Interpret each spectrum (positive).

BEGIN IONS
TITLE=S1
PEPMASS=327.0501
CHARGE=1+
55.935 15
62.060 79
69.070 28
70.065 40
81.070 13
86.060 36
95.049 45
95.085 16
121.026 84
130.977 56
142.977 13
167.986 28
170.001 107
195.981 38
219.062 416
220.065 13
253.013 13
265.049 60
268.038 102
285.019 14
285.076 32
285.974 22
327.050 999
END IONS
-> Likely formula C12H16O7S ([M+Na]+, ion C12H16NaO7S+). Confidence 0.95. RT = 0.9 min.
Assigned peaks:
  69.070 C5H9+
  95.049 C6H7O+
  121.026 C5H6NaO2+
  130.977 C2H4NaO3S+
  219.062 C10H12NaO4+
  265.049 C11H14NaO4S+ loss of CH2O3
  268.038 C10H13NaO5S+•
  327.050 C12H16NaO7S+ (precursor)

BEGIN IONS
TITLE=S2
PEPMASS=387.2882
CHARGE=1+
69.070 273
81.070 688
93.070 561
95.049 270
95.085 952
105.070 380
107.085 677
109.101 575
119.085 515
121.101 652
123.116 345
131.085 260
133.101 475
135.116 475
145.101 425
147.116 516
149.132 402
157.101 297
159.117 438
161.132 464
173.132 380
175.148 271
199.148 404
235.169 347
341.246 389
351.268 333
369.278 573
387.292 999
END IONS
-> No confident match or formula. RT = 5.1 min

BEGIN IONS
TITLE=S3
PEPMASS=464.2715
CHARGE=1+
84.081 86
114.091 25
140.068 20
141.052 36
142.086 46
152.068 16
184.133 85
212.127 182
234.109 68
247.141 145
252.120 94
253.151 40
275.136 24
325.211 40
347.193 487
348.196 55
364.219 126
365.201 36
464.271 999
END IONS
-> Likely formula C22H39N3O6 ([M+Na]+, ion C22H39N3NaO6+). Confidence 0.97. RT = 4.7 min.
Assigned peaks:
  84.081 C5H10N+
  114.091 C6H12NO+
  140.068 C5H11NNaO2+
  141.052 C5H10NaO3+
  142.086 C7H12NO2+
  184.133 C10H18NO2+
  212.127 C11H18NO3+
  234.109 C11H17NNaO3+
  247.141 C12H20N2NaO2+
  252.120 C11H19NNaO4+
  253.151 C11H22N2NaO3+
  275.136 C13H20N2NaO3+
  325.211 C17H29N2O4+
  347.193 C17H28N2NaO4+
  364.219 C17H31N3NaO4+
  464.271 C22H39N3NaO6+ (precursor)

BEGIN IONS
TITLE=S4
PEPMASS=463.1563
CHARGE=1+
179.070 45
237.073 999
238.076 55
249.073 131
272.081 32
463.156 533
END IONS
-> Likely formula C21H28O10 ([M+Na]+, ion C21H28NaO10+). Class: Prenol lipids. Confidence 0.96. RT = 3.6 min.
Assigned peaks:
  179.070 C10H11O3+
  237.073 C10H14NaO5+
  249.073 C11H14NaO5+
  463.156 C21H28NaO10+ (precursor)

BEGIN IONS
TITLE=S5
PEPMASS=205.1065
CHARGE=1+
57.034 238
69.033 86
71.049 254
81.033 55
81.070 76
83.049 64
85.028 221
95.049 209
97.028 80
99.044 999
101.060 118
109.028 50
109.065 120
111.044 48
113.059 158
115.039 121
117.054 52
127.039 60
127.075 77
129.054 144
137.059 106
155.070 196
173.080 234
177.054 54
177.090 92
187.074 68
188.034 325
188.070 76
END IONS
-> Composition C9H17O5+; not identified further. Confidence 0.99. RT = 0.7 min.
Assigned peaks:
  57.034 C3H5O+
  69.033 C4H5O+
  71.049 C4H7O+
  81.033 C5H5O+
  81.070 C6H9+
  83.049 C5H7O+
  85.028 C4H5O2+
  95.049 C6H7O+
  97.028 C5H5O2+
  99.044 C5H7O2+
  101.060 C5H9O2+
  109.028 C6H5O2+ loss of C3H12O3
  109.065 C7H9O+ loss of C2H8O4
  111.044 C6H7O2+ loss of C3H10O3
  113.059 C6H9O2+ loss of C3H8O3
  115.039 C5H7O3+ loss of C4H10O2
  117.054 C5H9O3+ loss of C4H8O2
  127.039 C6H7O3+ loss of C3H10O2
  127.075 C7H11O2+ loss of C2H6O3
  129.054 C6H9O3+ loss of C3H8O2
  137.059 C8H9O2+ loss of CH8O3
  155.070 C8H11O3+ loss of CH6O2
  173.080 C8H13O4+ loss of CH4O

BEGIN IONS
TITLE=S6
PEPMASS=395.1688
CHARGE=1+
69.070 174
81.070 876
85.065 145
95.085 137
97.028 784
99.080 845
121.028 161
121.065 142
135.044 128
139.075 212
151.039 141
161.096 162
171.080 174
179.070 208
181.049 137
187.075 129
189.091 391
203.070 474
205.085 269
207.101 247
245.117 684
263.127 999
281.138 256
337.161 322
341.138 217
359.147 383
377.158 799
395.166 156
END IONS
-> Likely formula C20H26O8 ([M+H]+, ion C20H27O8+). Confidence 0.93. RT = 3.5 min.
Assigned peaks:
  69.070 C5H9+
  81.070 C6H9+
  85.065 C5H9O+
  95.085 C7H11+
  97.028 C5H5O2+
  99.080 C6H11O+
  121.028 C7H5O2+
  121.065 C8H9O+
  135.044 C8H7O2+
  139.075 C8H11O2+
  151.039 C8H7O3+
  161.096 C11H13O+
  171.080 C12H11O+
  179.070 C10H11O3+
  181.049 C9H9O4+
  187.075 C12H11O2+
  189.091 C12H13O2+
  203.070 C12H11O3+
  205.085 C12H13O3+
  207.101 C12H15O3+
  245.117 C15H17O3+
  263.127 C15H19O4+
  281.138 C15H21O5+
  341.138 C20H21O5+ loss of 3 H2O
  359.147 C20H23O6+ loss of 2 H2O
  377.158 C20H25O7+ loss of H2O
  395.166 C20H27O8+ (precursor)

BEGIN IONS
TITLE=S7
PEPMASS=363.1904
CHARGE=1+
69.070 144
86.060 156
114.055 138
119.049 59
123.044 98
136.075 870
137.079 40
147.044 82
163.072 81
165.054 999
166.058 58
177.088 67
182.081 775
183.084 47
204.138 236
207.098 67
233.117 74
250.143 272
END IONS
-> Likely formula C19H26N2O5 ([M+H]+, ion C19H27N2O5+). Class: Carboxylic acids and derivatives. Confidence 0.99. RT = 4.5 min.
Structure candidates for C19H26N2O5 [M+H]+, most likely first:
  CC(=O)NC(C)C(=O)NC(Cc1ccc(OCC=C(C)C)cc1)C(=O)O (in silico) 0.21
  none of these 0.79
Assigned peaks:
  69.070 C5H9+
  86.060 C4H8NO+
  114.055 C5H8NO2+
  119.049 C8H7O+
  123.044 C7H7O2+
  136.075 C8H10NO+
  147.044 C9H7O2+
  165.054 C9H9O3+
  182.081 C9H12NO3+
  204.138 C13H18NO+
  233.117 C14H17O3+
  250.143 C14H20NO3+

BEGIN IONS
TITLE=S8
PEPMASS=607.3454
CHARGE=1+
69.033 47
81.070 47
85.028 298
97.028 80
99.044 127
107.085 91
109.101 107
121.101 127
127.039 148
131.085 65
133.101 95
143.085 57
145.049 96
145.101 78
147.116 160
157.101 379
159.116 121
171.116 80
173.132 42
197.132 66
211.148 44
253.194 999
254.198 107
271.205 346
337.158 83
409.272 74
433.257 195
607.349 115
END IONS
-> Likely formula C33H50O10 ([M+H]+, ion C33H51O10+). Class: Steroids and steroid derivatives. Confidence 0.99. RT = 5.0 min.
Assigned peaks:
  69.033 C4H5O+
  81.070 C6H9+
  85.028 C4H5O2+
  97.028 C5H5O2+
  99.044 C5H7O2+
  107.085 C8H11+
  109.101 C8H13+
  121.101 C9H13+
  127.039 C6H7O3+
  131.085 C10H11+
  133.101 C10H13+
  143.085 C11H11+
  145.049 C6H9O4+
  145.101 C11H13+
  147.116 C11H15+
  157.101 C12H13+
  159.116 C12H15+
  171.116 C13H15+
  173.132 C13H17+
  197.132 C15H17+
  211.148 C16H19+
  253.194 C19H25+
  271.205 C19H27O+
  409.272 C27H37O3+
  433.257 C25H37O6+
  607.349 C33H51O10+ (precursor)

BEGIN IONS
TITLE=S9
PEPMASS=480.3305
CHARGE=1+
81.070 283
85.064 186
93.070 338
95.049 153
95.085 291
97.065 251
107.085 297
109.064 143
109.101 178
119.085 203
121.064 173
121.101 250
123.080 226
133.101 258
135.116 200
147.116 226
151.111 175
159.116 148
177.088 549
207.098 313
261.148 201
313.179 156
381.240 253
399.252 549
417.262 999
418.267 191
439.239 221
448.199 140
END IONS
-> Likely formula C27H42O6 ([M+NH4]+, ion C27H46NO6+). Confidence 0.92. RT = 4.7 min.
Assigned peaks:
  81.070 C6H9+
  85.064 C5H9O+
  93.070 C7H9+
  95.049 C6H7O+
  95.085 C7H11+
  97.065 C6H9O+
  107.085 C8H11+
  109.064 C7H9O+
  109.101 C8H13+
  119.085 C9H11+
  121.064 C8H9O+
  121.101 C9H13+
  123.080 C8H11O+
  133.101 C10H13+
  135.116 C10H15+
  147.116 C11H15+
  151.111 C10H15O+
  159.116 C12H15+
  261.148 C16H21O3+
  381.240 C25H33O3+ loss of C2H13NO3
  399.252 C25H35O4+ loss of C2H11NO2
  417.262 C25H37O5+ loss of C2H9NO

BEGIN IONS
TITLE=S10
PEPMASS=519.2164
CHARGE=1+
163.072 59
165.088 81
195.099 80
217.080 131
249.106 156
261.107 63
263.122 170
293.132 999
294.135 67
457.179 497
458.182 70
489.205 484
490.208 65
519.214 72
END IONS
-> Not annotated. RT = 4.3 min

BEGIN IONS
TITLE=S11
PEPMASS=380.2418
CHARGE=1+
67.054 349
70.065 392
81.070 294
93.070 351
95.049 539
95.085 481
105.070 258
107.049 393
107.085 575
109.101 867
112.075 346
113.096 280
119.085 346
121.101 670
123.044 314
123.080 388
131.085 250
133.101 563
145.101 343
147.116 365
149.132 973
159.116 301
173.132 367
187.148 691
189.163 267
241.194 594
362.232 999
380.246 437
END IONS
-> Composition C21H34NO5+; not identified further. Confidence 0.99. RT = 4.6 min.
Assigned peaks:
  67.054 C5H7+
  70.065 C4H8N+
  81.070 C6H9+
  93.070 C7H9+
  95.049 C6H7O+
  95.085 C7H11+
  105.070 C8H9+
  107.049 C7H7O+
  107.085 C8H11+
  109.101 C8H13+
  112.075 C6H10NO+
  113.096 C7H13O+
  119.085 C9H11+
  121.101 C9H13+
  123.044 C7H7O2+
  123.080 C8H11O+
  131.085 C10H11+
  133.101 C10H13+
  145.101 C11H13+
  147.116 C11H15+
  149.132 C11H17+
  159.116 C12H15+
  173.132 C13H17+
  187.148 C14H19+
  189.163 C14H21+
  241.194 C18H25+
  362.232 C21H32NO4+ loss of H2O
  380.246 C21H34NO5+ (precursor)

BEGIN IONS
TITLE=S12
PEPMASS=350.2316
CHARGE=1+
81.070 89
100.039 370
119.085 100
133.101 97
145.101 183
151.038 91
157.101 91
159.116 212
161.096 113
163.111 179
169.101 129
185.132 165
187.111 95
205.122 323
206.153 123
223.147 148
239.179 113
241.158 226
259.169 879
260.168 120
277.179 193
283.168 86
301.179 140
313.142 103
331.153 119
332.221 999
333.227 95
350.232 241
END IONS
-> Composition C20H32NO4+; not identified further. Confidence 0.99. RT = 4.2 min.
Assigned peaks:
  81.070 C6H9+
  100.039 C4H6NO2+
  119.085 C9H11+
  133.101 C10H13+
  145.101 C11H13+
  151.038 C8H7O3+
  157.101 C12H13+
  159.116 C12H15+
  161.096 C11H13O+
  163.111 C11H15O+
  169.101 C13H13+
  185.132 C14H17+
  187.111 C13H15O+
  205.122 C13H17O2+
  206.153 C13H20NO+
  223.147 C17H19+
  239.179 C18H23+
  241.158 C17H21O+
  259.169 C17H23O2+ loss of C3H9NO2
  277.179 C17H25O3+ loss of C3H7NO
  283.168 C19H23O2+ loss of CH9NO2
  301.179 C19H25O3+ loss of CH7NO
  332.221 C20H30NO3+ loss of H2O
  350.232 C20H32NO4+ (precursor)

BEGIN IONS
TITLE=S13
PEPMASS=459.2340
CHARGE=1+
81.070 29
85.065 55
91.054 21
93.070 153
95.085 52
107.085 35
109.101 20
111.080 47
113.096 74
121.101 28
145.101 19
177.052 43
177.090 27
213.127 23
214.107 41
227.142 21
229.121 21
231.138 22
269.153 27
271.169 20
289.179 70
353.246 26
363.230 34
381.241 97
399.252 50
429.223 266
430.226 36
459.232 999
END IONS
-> Likely formula C24H36O7 ([M+Na]+, ion C24H36NaO7+). Confidence 0.96. RT = 4.9 min.
Assigned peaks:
  81.070 C6H9+
  85.065 C5H9O+
  91.054 C7H7+
  93.070 C7H9+
  95.085 C7H11+
  107.085 C8H11+
  109.101 C8H13+
  111.080 C7H11O+
  113.096 C7H13O+
  121.101 C9H13+
  145.101 C11H13+
  177.052 C8H10NaO3+
  177.090 C11H13O2+
  213.127 C15H17O+
  227.142 C16H19O+
  229.121 C15H17O2+
  231.138 C15H19O2+
  269.153 C18H21O2+
  271.169 C18H23O2+
  289.179 C18H25O3+
  429.223 C23H34NaO6+ loss of CH2O
  459.232 C24H36NaO7+ (precursor)

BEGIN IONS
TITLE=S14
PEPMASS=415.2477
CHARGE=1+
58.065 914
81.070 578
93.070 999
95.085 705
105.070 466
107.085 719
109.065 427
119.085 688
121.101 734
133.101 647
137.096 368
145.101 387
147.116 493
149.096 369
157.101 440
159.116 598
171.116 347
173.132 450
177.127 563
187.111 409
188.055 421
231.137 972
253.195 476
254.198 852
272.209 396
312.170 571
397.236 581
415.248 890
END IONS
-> Composition C25H35O5+; not identified further. Confidence 0.98. RT = 5.0 min.
Assigned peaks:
  81.070 C6H9+
  93.070 C7H9+
  95.085 C7H11+
  105.070 C8H9+
  107.085 C8H11+
  109.065 C7H9O+
  119.085 C9H11+
  121.101 C9H13+
  133.101 C10H13+
  137.096 C9H13O+
  145.101 C11H13+
  147.116 C11H15+
  149.096 C10H13O+
  157.101 C12H13+
  159.116 C12H15+
  171.116 C13H15+
  173.132 C13H17+
  177.127 C12H17O+
  187.111 C13H15O+
  231.137 C15H19O2+
  253.195 C19H25+
  397.236 C25H33O4+ loss of H2O
  415.248 C25H35O5+ (precursor)

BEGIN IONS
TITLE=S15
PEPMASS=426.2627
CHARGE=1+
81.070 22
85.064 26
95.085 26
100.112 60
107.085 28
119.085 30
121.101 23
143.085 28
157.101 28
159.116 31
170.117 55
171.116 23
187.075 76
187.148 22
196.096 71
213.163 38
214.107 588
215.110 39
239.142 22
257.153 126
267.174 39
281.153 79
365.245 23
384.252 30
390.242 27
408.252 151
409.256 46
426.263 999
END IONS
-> Composition C26H36NO4+; not identified further. Confidence 1.00. RT = 4.7 min.
Assigned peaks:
  85.064 C5H9O+
  95.085 C7H11+
  100.112 C6H14N+
  107.085 C8H11+
  119.085 C9H11+
  143.085 C11H11+
  157.101 C12H13+
  159.116 C12H15+
  170.117 C9H16NO2+
  187.075 C12H11O2+
  196.096 C10H14NO3+
  213.163 C16H21+
  214.107 C10H16NO4+
  257.153 C17H21O2+
  267.174 C19H23O+
  281.153 C19H21O2+
  384.252 C24H34NO3+ loss of C2H2O
  390.242 C26H32NO2+ loss of 2 H2O
  408.252 C26H34NO3+ loss of H2O
  426.263 C26H36NO4+ (precursor)

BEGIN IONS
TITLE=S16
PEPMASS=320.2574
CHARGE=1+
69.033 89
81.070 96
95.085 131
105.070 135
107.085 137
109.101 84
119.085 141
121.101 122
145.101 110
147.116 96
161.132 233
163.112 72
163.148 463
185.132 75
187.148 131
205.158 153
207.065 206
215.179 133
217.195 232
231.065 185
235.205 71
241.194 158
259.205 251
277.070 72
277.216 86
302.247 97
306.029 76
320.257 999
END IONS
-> Composition C20H34NO2+; not identified further. Confidence 0.99. RT = 4.9 min.
Assigned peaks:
  69.033 C4H5O+
  81.070 C6H9+
  95.085 C7H11+
  105.070 C8H9+
  107.085 C8H11+
  109.101 C8H13+
  119.085 C9H11+
  121.101 C9H13+
  145.101 C11H13+
  147.116 C11H15+
  161.132 C12H17+
  163.112 C11H15O+
  163.148 C12H19+
  187.148 C14H19+
  205.158 C14H21O+
  215.179 C16H23+
  217.195 C16H25+
  235.205 C16H27O+ loss of C4H7NO
  241.194 C18H25+ loss of C2H9NO2
  259.205 C18H27O+ loss of C2H7NO
  277.216 C18H29O2+ loss of C2H5N
  302.247 C20H32NO+ loss of H2O
  320.257 C20H34NO2+ (precursor)

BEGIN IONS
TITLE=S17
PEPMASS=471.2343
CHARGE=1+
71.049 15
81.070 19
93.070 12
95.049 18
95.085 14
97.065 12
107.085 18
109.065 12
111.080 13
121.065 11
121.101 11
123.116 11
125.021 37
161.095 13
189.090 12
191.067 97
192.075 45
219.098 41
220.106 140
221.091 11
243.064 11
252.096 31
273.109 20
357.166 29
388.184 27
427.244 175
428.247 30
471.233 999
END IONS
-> Likely formula C25H36O7 ([M+Na]+, ion C25H36NaO7+). Confidence 0.99. RT = 4.7 min.
Assigned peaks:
  71.049 C4H7O+
  81.070 C6H9+
  93.070 C7H9+
  95.049 C6H7O+
  95.085 C7H11+
  97.065 C6H9O+
  107.085 C8H11+
  109.065 C7H9O+
  111.080 C7H11O+
  121.065 C8H9O+
  121.101 C9H13+
  123.116 C9H15+
  125.021 C4H6NaO3+
  189.090 C12H13O2+
  191.067 C9H12NaO3+
  219.098 C11H16NaO3+
  243.064 C14H11O4+
  273.109 C14H18NaO4+
  357.166 C19H26NaO5+
  388.184 C20H29NaO6+•
  427.244 C24H36NaO5+ loss of CO2
  471.233 C25H36NaO7+ (precursor)

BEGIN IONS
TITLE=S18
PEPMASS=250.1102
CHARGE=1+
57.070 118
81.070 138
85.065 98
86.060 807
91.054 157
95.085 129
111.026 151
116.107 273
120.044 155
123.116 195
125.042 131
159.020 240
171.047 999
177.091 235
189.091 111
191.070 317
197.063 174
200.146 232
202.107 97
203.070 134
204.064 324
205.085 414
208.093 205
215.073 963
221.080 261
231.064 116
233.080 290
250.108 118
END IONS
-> Composition C10H20NO4S+; not identified further. Confidence 0.93. RT = 1.4 min.
Assigned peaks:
  57.070 C4H9+
  81.070 C6H9+
  85.065 C5H9O+
  91.054 C7H7+
  95.085 C7H11+
  111.026 C6H7S+
  123.116 C9H15+
  125.042 C7H9S+
  171.047 C8H11O2S+ loss of C2H9NO2
  197.063 C10H13O2S+ loss of 2 H2O + NH3
  202.107 C9H16NO4+ loss of CH4S
  215.073 C10H15O3S+ loss of H2O + NH3
  250.108 C10H20NO4S+ (precursor)

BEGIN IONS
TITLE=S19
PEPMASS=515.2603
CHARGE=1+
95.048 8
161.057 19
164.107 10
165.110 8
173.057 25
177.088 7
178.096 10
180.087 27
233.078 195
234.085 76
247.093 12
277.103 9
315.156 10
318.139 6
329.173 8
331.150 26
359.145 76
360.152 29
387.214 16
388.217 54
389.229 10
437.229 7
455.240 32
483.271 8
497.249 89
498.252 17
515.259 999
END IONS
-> Likely formula C27H40O8 ([M+Na]+, ion C27H40NaO8+). Confidence 0.97. RT = 4.7 min.
Assigned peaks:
  95.048 C6H7O+
  161.057 C8H10NaO2+
  173.057 C9H10NaO2+
  233.078 C11H14NaO4+
  234.085 C11H15NaO4+•
  247.093 C12H16NaO4+
  277.103 C13H18NaO5+
  315.156 C17H24NaO4+
  331.150 C17H24NaO5+
  359.145 C18H24NaO6+
  387.214 C21H32NaO5+
  389.229 C21H34NaO5+
  455.240 C25H36NaO6+ loss of C2H4O2
  497.249 C27H38NaO7+ loss of H2O
  515.259 C27H40NaO8+ (precursor)

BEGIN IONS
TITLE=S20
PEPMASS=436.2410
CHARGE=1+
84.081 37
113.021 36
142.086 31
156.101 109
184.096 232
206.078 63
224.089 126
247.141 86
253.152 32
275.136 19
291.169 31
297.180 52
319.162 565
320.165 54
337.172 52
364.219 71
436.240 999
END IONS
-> Likely formula C20H35N3O6 ([M+Na]+, ion C20H35N3NaO6+). Confidence 0.97. RT = 3.9 min.
Assigned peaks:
  84.081 C5H10N+
  113.021 C3H6NaO3+
  142.086 C7H12NO2+
  156.101 C8H14NO2+
  184.096 C9H14NO3+
  206.078 C9H13NNaO3+
  224.089 C9H15NNaO4+
  247.141 C12H20N2NaO2+
  253.152 C11H22N2NaO3+
  291.169 C16H23N2O3+
  297.180 C15H25N2O4+
  319.162 C15H24N2NaO4+
  337.172 C15H26N2NaO5+ loss of C5H9NO
  364.219 C17H31N3NaO4+ loss of C3H4O2
  436.240 C20H35N3NaO6+ (precursor)

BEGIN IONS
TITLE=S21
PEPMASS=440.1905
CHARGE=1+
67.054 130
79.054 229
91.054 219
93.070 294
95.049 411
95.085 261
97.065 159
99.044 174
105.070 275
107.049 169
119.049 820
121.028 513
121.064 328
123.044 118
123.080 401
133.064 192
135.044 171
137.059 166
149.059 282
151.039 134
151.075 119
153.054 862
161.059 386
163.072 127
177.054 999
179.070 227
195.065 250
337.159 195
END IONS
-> Likely formula C21H26O9 ([M+NH4]+, ion C21H30NO9+). Confidence 0.97. RT = 4.0 min.
Assigned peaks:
  67.054 C5H7+
  79.054 C6H7+
  91.054 C7H7+
  93.070 C7H9+
  95.049 C6H7O+
  95.085 C7H11+
  97.065 C6H9O+
  99.044 C5H7O2+
  105.070 C8H9+
  107.049 C7H7O+
  119.049 C8H7O+
  121.028 C7H5O2+
  121.064 C8H9O+
  123.044 C7H7O2+
  123.080 C8H11O+
  133.064 C9H9O+
  135.044 C8H7O2+
  137.059 C8H9O2+
  149.059 C9H9O2+
  151.039 C8H7O3+
  151.075 C9H11O2+
  153.054 C8H9O3+
  161.059 C10H9O2+
  177.054 C10H9O3+
  179.070 C10H11O3+
  195.065 C10H11O4+

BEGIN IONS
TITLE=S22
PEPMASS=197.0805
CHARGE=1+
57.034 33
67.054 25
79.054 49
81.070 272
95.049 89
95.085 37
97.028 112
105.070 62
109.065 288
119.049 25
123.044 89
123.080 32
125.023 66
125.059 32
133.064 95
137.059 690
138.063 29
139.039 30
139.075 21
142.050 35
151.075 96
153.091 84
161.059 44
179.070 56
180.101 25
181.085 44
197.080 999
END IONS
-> Level 3: related to the [M+H]+ ion of Terrein, CC=CC1=CC(=O)C(O)C1O, with +C2H2O (+42.0106 Da). Ion C10H13O4+, neutral C10H12O4. The link is tentative. RT = 2.6 min.
Assigned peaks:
  79.054 C6H7+
  81.070 C6H9+
  95.049 C6H7O+
  109.065 C7H9O+ loss of C3H4O3
  119.049 C8H7O+ loss of C2H6O3
  123.080 C8H11O+ loss of C2H2O3
  133.064 C9H9O+ loss of CH2O2 + H2O
  137.059 C8H9O2+ loss of C2H4O2
  151.075 C9H11O2+ loss of CH2O2
  161.059 C10H9O2+ loss of 2 H2O
  179.070 C10H11O3+ loss of H2O
  197.080 C10H13O4+ (precursor)

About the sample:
Species: Alternaria
Instrument: Q Exactive
Study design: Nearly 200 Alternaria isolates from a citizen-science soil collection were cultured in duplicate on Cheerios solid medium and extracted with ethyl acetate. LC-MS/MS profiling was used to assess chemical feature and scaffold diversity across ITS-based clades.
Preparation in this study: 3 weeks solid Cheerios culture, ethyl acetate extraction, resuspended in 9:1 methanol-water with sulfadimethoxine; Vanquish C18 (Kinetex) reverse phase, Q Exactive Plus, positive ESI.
Extract: ethyl acetate
Material: fungal culture extract
Method: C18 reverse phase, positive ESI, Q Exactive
Time: 3 weeks
Project: Chemical and Genetic Fungal Diversity
MassIVE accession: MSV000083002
